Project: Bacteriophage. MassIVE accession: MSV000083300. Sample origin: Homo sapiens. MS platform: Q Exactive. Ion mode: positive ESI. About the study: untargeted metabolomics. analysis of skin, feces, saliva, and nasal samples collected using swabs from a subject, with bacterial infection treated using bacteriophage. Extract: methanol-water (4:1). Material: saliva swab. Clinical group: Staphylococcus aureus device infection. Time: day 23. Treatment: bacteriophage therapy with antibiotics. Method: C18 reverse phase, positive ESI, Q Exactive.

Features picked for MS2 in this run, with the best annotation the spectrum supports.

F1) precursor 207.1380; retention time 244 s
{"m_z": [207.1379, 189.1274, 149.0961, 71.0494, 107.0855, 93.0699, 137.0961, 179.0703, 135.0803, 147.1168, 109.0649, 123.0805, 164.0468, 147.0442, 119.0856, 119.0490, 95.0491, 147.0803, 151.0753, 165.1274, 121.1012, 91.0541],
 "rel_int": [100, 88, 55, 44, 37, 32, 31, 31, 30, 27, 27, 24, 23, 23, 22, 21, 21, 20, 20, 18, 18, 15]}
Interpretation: Ion formula C13H19O2+; adduct and structure open.
Annotated peaks: 71.0494 C4H7O+ (loss of C9H12O); 91.0541 C7H7+ (loss of C6H12O2); 93.0699 C7H9+ (loss of C6H10O2); 95.0491 C6H7O+ (loss of C7H12O); 107.0855 C8H11+ (loss of C5H8O2); 109.0649 C7H9O+ (loss of C6H10O); 119.0490 C8H7O+ (loss of C5H12O); 119.0856 C9H11+ (loss of C4H8O2); 121.1012 C9H13+ (loss of C4H6O2); 123.0805 C8H11O+ (loss of C5H8O); 135.0803 C9H11O+ (loss of C4H8O); 137.0961 C9H13O+ (loss of C4H6O); 147.0803 C10H11O+ (loss of C3H8O); 147.1168 C11H15+ (loss of C2H4O2); 149.0961 C10H13O+ (loss of C3H6O); 151.0753 C9H11O2+ (loss of C4H8); 165.1274 C11H17O+ (loss of C2H2O); 189.1274 C13H17O+ (loss of H2O); 207.1379 precursor

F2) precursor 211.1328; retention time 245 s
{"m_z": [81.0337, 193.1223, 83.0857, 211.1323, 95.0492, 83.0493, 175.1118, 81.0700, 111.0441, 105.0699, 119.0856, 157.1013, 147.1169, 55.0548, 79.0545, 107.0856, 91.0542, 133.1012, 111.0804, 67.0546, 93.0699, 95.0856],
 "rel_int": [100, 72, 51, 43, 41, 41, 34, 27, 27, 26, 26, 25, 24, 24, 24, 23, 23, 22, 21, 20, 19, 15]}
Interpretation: Ion formula C12H19O3+; adduct and structure open.
Annotated peaks: 55.0548 C4H7+ (loss of C8H12O3); 67.0546 C5H7+ (loss of C7H12O3); 79.0545 C6H7+ (loss of C6H12O3); 81.0337 C5H5O+ (loss of C7H14O2); 81.0700 C6H9+ (loss of C6H10O3); 83.0493 C5H7O+ (loss of C7H12O2); 83.0857 C6H11+ (loss of C6H8O3); 91.0542 C7H7+ (loss of C5H12O3); 93.0699 C7H9+ (loss of C5H10O3); 95.0492 C6H7O+ (loss of C6H12O2); 95.0856 C7H11+ (loss of C5H8O3); 105.0699 C8H9+ (loss of C4H10O3); 107.0856 C8H11+ (loss of C4H8O3); 111.0441 C6H7O2+ (loss of C6H12O); 111.0804 C7H11O+ (loss of C5H8O2); 119.0856 C9H11+ (loss of C3H8O3); 133.1012 C10H13+ (loss of C2H6O3); 147.1169 C11H15+ (loss of CH2O2 + H2O); 157.1013 C12H13+ (loss of 3 H2O); 175.1118 C12H15O+ (loss of 2 H2O); 193.1223 C12H17O2+ (loss of H2O); 211.1323 precursor

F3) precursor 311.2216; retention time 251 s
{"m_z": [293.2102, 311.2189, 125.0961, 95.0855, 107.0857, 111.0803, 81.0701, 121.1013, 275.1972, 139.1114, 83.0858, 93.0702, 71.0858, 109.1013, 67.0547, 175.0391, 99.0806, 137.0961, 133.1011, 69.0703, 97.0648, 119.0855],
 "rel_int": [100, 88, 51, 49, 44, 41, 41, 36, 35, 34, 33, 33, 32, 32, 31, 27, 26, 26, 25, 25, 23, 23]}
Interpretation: [M+H-H2O]+ of C18H32O5. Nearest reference: FA 18:2;O3; the fit is partial. The places of the oxygens and of any double bond are not determined.
Annotated peaks: 67.0547 C5H7+; 69.0703 C5H9+; 81.0701 C6H9+; 83.0858 C6H11+; 93.0702 C7H9+; 95.0855 C7H11+; 97.0648 C6H9O+; 107.0857 C8H11+; 109.1013 C8H13+; 111.0803 C7H11O+; 119.0855 C9H11+ (loss of C9H20O4); 121.1013 C9H13+ (loss of C9H18O4); 125.0961 C8H13O+ (loss of C10H18O3); 133.1011 C10H13+ (loss of C8H18O4); 137.0961 C9H13O+ (loss of C9H18O3); 293.2102 C18H29O3+ (loss of H2O); 311.2189 precursor

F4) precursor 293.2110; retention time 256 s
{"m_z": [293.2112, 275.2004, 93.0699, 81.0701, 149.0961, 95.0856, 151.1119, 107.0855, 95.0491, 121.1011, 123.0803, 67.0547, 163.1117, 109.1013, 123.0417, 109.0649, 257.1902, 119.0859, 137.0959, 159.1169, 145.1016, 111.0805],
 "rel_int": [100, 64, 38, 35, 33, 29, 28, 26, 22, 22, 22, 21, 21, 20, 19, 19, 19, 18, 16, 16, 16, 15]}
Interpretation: Ion formula C18H29O3+; adduct and structure open. Class: Fatty Acyls.
Annotated peaks: 67.0547 C5H7+; 81.0701 C6H9+; 93.0699 C7H9+; 95.0491 C6H7O+ (loss of C12H22O2); 95.0856 C7H11+ (loss of C11H18O3); 107.0855 C8H11+ (loss of C10H18O3); 109.0649 C7H9O+ (loss of C11H20O2); 109.1013 C8H13+ (loss of C10H16O3); 111.0805 C7H11O+ (loss of C11H18O2); 119.0859 C9H11+ (loss of C9H18O3); 121.1011 C9H13+ (loss of C9H16O3); 123.0803 C8H11O+ (loss of C10H18O2); 137.0959 C9H13O+ (loss of C9H16O2); 145.1016 C11H13+ (loss of C7H16O3); 149.0961 C10H13O+ (loss of C8H16O2); 151.1119 C10H15O+ (loss of C8H14O2); 159.1169 C12H15+ (loss of C6H14O3); 163.1117 C11H15O+ (loss of C7H14O2); 257.1902 C18H25O+ (loss of 2 H2O); 275.2004 C18H27O2+ (loss of H2O); 293.2112 precursor

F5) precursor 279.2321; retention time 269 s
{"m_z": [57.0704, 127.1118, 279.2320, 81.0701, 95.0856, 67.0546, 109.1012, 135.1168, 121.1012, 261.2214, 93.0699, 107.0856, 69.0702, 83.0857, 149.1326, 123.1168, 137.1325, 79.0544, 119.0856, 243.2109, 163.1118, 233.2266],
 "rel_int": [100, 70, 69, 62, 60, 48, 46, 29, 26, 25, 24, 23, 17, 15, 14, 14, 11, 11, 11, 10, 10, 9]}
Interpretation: Ion formula C18H31O2+; adduct and structure open.
Annotated peaks: 57.0704 C4H9+; 67.0546 C5H7+; 69.0702 C5H9+; 79.0544 C6H7+; 81.0701 C6H9+ (loss of C12H22O2); 83.0857 C6H11+ (loss of C12H20O2); 93.0699 C7H9+ (loss of C11H22O2); 95.0856 C7H11+ (loss of C11H20O2); 107.0856 C8H11+ (loss of C10H20O2); 109.1012 C8H13+ (loss of C10H18O2); 119.0856 C9H11+ (loss of C9H20O2); 121.1012 C9H13+ (loss of C9H18O2); 123.1168 C9H15+ (loss of C9H16O2); 127.1118 C8H15O+ (loss of C10H16O); 135.1168 C10H15+ (loss of C8H16O2); 137.1325 C10H17+ (loss of C8H14O2); 149.1326 C11H17+ (loss of C7H14O2); 163.1118 C11H15O+ (loss of C7H16O); 233.2266 C17H29+ (loss of CH2O2); 243.2109 C18H27+ (loss of 2 H2O); 261.2214 C18H29O+ (loss of H2O); 279.2320 precursor

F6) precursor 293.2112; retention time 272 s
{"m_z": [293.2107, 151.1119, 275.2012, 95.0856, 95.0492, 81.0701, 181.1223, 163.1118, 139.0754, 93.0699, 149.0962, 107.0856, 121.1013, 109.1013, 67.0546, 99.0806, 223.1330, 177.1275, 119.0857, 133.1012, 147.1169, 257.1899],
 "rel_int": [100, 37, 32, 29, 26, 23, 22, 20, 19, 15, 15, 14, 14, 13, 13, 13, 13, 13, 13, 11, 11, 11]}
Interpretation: Ion formula C18H29O3+; adduct and structure open.
Annotated peaks: 67.0546 C5H7+; 81.0701 C6H9+; 93.0699 C7H9+; 95.0492 C6H7O+ (loss of C12H22O2); 95.0856 C7H11+ (loss of C11H18O3); 99.0806 C6H11O+ (loss of C12H18O2); 107.0856 C8H11+ (loss of C10H18O3); 109.1013 C8H13+ (loss of C10H16O3); 119.0857 C9H11+ (loss of C9H18O3); 121.1013 C9H13+ (loss of C9H16O3); 133.1012 C10H13+ (loss of C8H16O3); 139.0754 C8H11O2+ (loss of C10H18O); 147.1169 C11H15+ (loss of C7H14O3); 149.0962 C10H13O+ (loss of C8H16O2); 151.1119 C10H15O+ (loss of C8H14O2); 163.1118 C11H15O+ (loss of C7H14O2); 177.1275 C12H17O+ (loss of C6H12O2); 181.1223 C11H17O2+ (loss of C7H12O); 223.1330 C13H19O3+ (loss of C5H10); 257.1899 C18H25O+ (loss of 2 H2O); 275.2012 C18H27O2+ (loss of H2O); 293.2107 precursor

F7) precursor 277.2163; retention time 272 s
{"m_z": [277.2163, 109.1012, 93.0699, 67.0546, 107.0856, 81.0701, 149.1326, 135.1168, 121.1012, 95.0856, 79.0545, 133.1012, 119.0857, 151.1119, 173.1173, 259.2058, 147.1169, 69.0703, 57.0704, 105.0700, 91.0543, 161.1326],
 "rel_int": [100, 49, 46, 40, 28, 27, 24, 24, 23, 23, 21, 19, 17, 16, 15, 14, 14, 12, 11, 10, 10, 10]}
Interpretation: Ion formula C18H29O2+; adduct and structure open.
Annotated peaks: 57.0704 C4H9+; 67.0546 C5H7+; 69.0703 C5H9+; 79.0545 C6H7+ (loss of C12H22O2); 81.0701 C6H9+ (loss of C12H20O2); 91.0543 C7H7+ (loss of C11H22O2); 93.0699 C7H9+ (loss of C11H20O2); 95.0856 C7H11+ (loss of C11H18O2); 105.0700 C8H9+ (loss of C10H20O2); 107.0856 C8H11+ (loss of C10H18O2); 109.1012 C8H13+ (loss of C10H16O2); 119.0857 C9H11+ (loss of C9H18O2); 121.1012 C9H13+ (loss of C9H16O2); 133.1012 C10H13+ (loss of C8H16O2); 135.1168 C10H15+ (loss of C8H14O2); 147.1169 C11H15+ (loss of C7H14O2); 149.1326 C11H17+ (loss of C7H12O2); 151.1119 C10H15O+ (loss of C8H14O); 161.1326 C12H17+ (loss of C6H12O2); 259.2058 C18H27O+ (loss of H2O); 277.2163 precursor

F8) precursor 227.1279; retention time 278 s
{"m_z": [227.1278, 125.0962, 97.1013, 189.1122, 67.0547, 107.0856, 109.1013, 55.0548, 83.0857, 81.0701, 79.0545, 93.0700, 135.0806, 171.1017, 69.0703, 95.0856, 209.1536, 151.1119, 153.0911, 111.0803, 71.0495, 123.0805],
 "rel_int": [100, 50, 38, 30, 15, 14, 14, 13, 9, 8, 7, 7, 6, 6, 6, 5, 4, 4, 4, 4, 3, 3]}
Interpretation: Ion formula C12H19O4+; adduct and structure open. Possibly formed in the source.
Annotated peaks: 55.0548 C4H7+ (loss of C8H12O4); 67.0547 C5H7+ (loss of C7H12O4); 69.0703 C5H9+ (loss of C7H10O4); 71.0495 C4H7O+ (loss of C8H12O3); 79.0545 C6H7+ (loss of C6H12O4); 81.0701 C6H9+ (loss of C6H10O4); 83.0857 C6H11+ (loss of C6H8O4); 93.0700 C7H9+ (loss of C5H10O4); 95.0856 C7H11+ (loss of C5H8O4); 97.1013 C7H13+ (loss of C5H6O4); 107.0856 C8H11+ (loss of C4H8O4); 109.1013 C8H13+ (loss of C4H6O4); 111.0803 C7H11O+ (loss of C5H8O3); 123.0805 C8H11O+ (loss of C4H8O3); 125.0962 C8H13O+ (loss of C4H6O3); 135.0806 C9H11O+ (loss of C3H8O3); 151.1119 C10H15O+ (loss of C2H4O3); 153.0911 C9H13O2+ (loss of C3H6O2); 171.1017 C9H15O3+ (loss of C3H4O); 189.1122 C9H17O4+ (loss of C3H2); 227.1278 precursor
